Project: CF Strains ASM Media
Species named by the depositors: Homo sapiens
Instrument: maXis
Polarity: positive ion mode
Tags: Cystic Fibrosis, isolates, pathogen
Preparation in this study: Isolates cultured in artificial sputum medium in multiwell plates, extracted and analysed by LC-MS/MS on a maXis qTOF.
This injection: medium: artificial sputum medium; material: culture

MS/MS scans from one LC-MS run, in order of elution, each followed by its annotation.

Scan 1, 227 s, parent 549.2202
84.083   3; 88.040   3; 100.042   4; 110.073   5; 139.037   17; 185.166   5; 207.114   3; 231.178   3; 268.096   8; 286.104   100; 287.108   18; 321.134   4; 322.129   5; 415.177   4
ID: C28H34N2NaO8+; most likely C14H17NO4 as [2M+Na]+. No structure assigned. Another ion of the same compound would help confirm this. Estimated probability 0.92.
Assigned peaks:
  139.037 C5H8NaO3+
  185.166 C10H21N2O+
  286.104 C14H17NNaO4+

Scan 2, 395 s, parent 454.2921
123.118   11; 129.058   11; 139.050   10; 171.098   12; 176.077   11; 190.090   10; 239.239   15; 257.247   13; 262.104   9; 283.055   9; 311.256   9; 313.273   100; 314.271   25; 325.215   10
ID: [M+H]+ of LPE 16:0, C21H44NO7P (rule-based lipid annotation). The spectrum gives chain length, not branching or attachment site.
Assigned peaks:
  239.239 C16H31O+
  257.247 C16H33O2+
  262.104 C7H21NO7P+
  311.256 C19H35O3+
  313.273 C19H37O3+
  314.271 C18H36NO3+
  325.215 C15H34O5P+

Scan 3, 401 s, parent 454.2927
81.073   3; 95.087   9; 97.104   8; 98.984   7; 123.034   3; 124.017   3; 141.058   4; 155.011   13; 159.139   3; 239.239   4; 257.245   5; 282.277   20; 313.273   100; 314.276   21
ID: [M+H]+ of LPE 16:0, C21H44NO7P (rule-based lipid annotation). The spectrum gives chain length, not branching or attachment site.
Assigned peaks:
  98.984 H4O4P+
  155.011 C3H8O5P+
  239.239 C16H31O+
  282.277 C18H36NO+
  313.273 C19H37O3+

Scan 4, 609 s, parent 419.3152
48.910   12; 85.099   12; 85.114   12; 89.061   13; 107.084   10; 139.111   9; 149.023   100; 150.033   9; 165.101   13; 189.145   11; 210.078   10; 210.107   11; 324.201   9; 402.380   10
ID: Composition C26H43O4+; not identified further. Class: Benzene and substituted derivatives. Estimated probability 0.91.
Assigned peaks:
  107.084 C8H11+
  139.111 C9H15O+
  149.023 C8H5O3+

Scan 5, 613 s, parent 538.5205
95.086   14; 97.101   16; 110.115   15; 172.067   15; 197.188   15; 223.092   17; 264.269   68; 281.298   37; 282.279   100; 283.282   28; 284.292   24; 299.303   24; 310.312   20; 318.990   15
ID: [M+H]+ of Cer 18:1;O2/16:0, C34H67NO3 (rule-based lipid annotation). Double-bond positions are not determined.
Assigned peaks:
  95.086 C7H11+
  97.101 C7H13+
  264.269 C18H34N+
  282.279 C18H36NO+
  310.312 C20H40NO+

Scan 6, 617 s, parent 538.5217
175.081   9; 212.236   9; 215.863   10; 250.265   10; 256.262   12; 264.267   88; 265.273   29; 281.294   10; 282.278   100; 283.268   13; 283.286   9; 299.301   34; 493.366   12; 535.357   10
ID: ceramide; Cer 18:1;O2/16:0; C34H67NO3; [M+H]+. Double-bond positions are not determined.
Assigned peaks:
  212.236 C14H30N+
  256.262 C16H34NO+
  264.267 C18H34N+
  282.278 C18H36NO+

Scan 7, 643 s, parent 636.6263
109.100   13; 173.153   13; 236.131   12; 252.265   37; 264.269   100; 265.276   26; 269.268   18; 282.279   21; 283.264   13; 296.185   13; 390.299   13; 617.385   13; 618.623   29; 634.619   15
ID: Lipid: Cer 18:1;O2/23:0 (C41H81NO3, [M+H]+).
Assigned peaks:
  173.153 C10H21O2+
  264.269 C18H34N+
  282.279 C18H36NO+
  283.264 C18H35O2+
  618.623 C41H80NO2+

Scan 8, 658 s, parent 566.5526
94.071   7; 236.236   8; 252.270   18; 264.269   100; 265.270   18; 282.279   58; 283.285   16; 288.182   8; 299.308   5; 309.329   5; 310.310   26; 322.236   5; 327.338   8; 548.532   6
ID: Head-group and chain ions give ceramide: Cer 18:1;O2/18:0, C36H71NO3, [M+H]+.
Assigned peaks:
  236.236 C16H30N+
  252.270 C17H34N+
  264.269 C18H34N+
  282.279 C18H36NO+
  310.310 C20H40NO+

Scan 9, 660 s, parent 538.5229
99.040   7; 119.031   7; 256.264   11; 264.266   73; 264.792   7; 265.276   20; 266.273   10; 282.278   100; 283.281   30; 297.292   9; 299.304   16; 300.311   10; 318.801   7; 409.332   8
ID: Level 3: Cer 18:1;O2/16:0 | C34H67NO3 | [M+H]+. Double-bond positions are not determined.
Assigned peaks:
  256.264 C16H34NO+
  282.278 C18H36NO+

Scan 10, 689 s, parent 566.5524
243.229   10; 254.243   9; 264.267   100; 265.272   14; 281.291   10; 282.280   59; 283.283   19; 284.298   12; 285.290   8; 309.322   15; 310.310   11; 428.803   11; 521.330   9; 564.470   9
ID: Level 3: Cer 18:1;O2/18:0 | C36H71NO3 | [M+H]+. Double-bond positions are not determined.
Assigned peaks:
  264.267 C18H34N+
  282.280 C18H36NO+
  310.310 C20H40NO+

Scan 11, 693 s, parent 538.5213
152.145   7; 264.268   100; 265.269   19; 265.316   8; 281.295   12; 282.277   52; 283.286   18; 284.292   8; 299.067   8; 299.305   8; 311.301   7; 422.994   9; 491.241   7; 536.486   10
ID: Head-group and chain ions give ceramide: Cer 18:1;O2/16:0, C34H67NO3, [M+H]+. Double-bond positions are not determined.
Assigned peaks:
  264.268 C18H34N+

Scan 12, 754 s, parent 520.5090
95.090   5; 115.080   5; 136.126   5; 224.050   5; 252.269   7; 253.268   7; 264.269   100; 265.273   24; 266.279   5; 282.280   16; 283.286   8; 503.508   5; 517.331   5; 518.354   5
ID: ceramide; Cer 18:1;O2/16:0; C34H67NO3; [M+H-H2O]+.
Assigned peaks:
  252.269 C17H34N+
  264.269 C18H34N+
  282.280 C18H36NO+

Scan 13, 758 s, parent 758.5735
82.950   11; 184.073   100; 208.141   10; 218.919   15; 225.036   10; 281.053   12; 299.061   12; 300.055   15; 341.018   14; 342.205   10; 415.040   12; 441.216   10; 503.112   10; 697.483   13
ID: Level 3: PC 34:2 | C42H80NO8P | [M+H]+.
Assigned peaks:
  184.073 C5H15NO4P+

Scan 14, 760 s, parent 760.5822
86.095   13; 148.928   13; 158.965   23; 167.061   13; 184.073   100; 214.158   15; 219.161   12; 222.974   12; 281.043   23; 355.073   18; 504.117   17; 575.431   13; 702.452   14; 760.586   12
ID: Lipid: PC 34:1 (C42H82NO8P, [M+H]+). Only the total of carbons and double bonds is known.
Assigned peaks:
  184.073 C5H15NO4P+
  214.158 C15H20N+
  760.586 C42H83NO8P+ precursor

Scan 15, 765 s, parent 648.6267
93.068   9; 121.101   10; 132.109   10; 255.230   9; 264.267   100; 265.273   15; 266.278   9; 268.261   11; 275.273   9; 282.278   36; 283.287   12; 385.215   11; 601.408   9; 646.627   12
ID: Cer 18:1;O2/24:1, C42H81NO3, [M+H]+; ceramide by its class-specific fragments. Double-bond positions are not determined.
Assigned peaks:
  121.101 C9H13+
  255.230 C16H31O2+
  264.267 C18H34N+
  275.273 C20H35+
  282.278 C18H36NO+

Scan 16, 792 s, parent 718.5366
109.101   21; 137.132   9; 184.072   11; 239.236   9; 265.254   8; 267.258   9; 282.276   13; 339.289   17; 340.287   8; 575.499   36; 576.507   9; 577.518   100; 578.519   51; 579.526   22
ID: Composition C39H77NO8P+; not identified further. Class: Glycerophospholipids. Estimated probability 0.98.
Assigned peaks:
  109.101 C8H13+
  137.132 C10H17+
  184.072 C5H15NO4P+
  239.236 C16H31O+
  265.254 C18H33O+
  339.289 C21H39O3+
  340.287 C20H38NO3+
  576.507 C33H71NO4P+
  577.518 C37H69O4+
